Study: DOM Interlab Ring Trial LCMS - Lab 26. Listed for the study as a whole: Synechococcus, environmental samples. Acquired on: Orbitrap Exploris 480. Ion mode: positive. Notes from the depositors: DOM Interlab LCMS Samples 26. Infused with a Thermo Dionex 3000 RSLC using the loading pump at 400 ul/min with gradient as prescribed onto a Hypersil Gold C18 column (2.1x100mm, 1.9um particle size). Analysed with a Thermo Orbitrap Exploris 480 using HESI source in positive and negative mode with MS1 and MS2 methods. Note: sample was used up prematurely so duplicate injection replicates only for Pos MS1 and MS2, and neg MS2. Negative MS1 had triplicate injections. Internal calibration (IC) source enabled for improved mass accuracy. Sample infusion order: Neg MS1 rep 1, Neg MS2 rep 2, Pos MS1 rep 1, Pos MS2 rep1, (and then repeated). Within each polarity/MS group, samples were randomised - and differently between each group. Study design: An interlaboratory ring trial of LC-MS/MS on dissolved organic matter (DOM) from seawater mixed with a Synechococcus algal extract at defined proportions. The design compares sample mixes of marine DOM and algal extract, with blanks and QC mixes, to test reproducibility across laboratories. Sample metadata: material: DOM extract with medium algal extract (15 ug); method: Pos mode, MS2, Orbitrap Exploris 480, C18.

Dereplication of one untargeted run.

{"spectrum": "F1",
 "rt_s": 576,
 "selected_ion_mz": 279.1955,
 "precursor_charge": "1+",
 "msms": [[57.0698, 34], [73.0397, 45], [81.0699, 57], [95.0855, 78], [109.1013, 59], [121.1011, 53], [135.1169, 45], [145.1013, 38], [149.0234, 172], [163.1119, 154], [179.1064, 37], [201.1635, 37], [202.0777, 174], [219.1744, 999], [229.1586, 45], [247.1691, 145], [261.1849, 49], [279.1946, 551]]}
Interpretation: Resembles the [M+H-2H2O]+ spectrum of Canangalia H (COC(=O)C=C(C)CCC1C(C)(O)CCC(O)C1(C)C, m/z 249.1849); the precursor differs by +CH2O. That gives C17H27O3+. The link is tentative.
Annotated peaks: 279.1946: precursor; 247.1691: C16H23O2+ (loss of CH4O); 229.1586: C16H21O+ (loss of CH6O2); 219.1744: C15H23O+ (loss of C2H4O2); 179.1064: C11H15O2+; 163.1119: C11H15O+; 145.1013: C11H13+; 135.1169: C10H15+; 121.1011: C9H13+; 109.1013: C8H13+; 95.0855: C7H11+; 81.0699: C6H9+; 57.0698: C4H9+

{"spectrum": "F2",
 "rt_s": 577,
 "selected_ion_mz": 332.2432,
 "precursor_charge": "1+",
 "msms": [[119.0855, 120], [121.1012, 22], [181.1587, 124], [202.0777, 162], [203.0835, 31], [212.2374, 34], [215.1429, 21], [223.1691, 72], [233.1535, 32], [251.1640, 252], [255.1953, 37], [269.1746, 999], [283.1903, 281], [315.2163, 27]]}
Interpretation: Ion C17H34NO5+, likely [M+NH4]+ of C17H30O5; structure open.
Annotated peaks: 283.1903: C16H27O4+ (loss of CH7NO); 269.1746: C15H25O4+ (loss of C2H9NO); 251.1640: C15H23O3+ (loss of C2H11NO2); 223.1691: C14H23O2+; 181.1587: C12H21O+; 119.0855: C9H11+

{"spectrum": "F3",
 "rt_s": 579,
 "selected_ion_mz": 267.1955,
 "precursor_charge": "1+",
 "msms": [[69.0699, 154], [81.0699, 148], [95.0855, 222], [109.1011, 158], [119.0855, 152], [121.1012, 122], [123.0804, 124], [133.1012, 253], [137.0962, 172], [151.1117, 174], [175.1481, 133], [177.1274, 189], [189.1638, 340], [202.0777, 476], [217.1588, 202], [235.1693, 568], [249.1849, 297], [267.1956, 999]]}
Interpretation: Composition C16H27O3+; not identified further.
Possible structures for C16H26O3 [M+H]+ (probability): COC(=O)C=C(C)CCC=C(C)CCC1OC1(C)C: 0.08; not listed: 0.92
Annotated peaks: 267.1956: precursor; 249.1849: C16H25O2+ (loss of H2O); 235.1693: C15H23O2+ (loss of CH4O); 217.1588: C15H21O+ (loss of CH6O2); 189.1638: C14H21+ (loss of C2H6O3); 177.1274: C12H17O+ (loss of C4H10O2); 175.1481: C13H19+ (loss of C3H8O3); 151.1117: C10H15O+; 137.0962: C9H13O+; 133.1012: C10H13+; 123.0804: C8H11O+; 121.1012: C9H13+; 119.0855: C9H11+; 109.1011: C8H13+; 95.0855: C7H11+; 81.0699: C6H9+; 69.0699: C5H9+
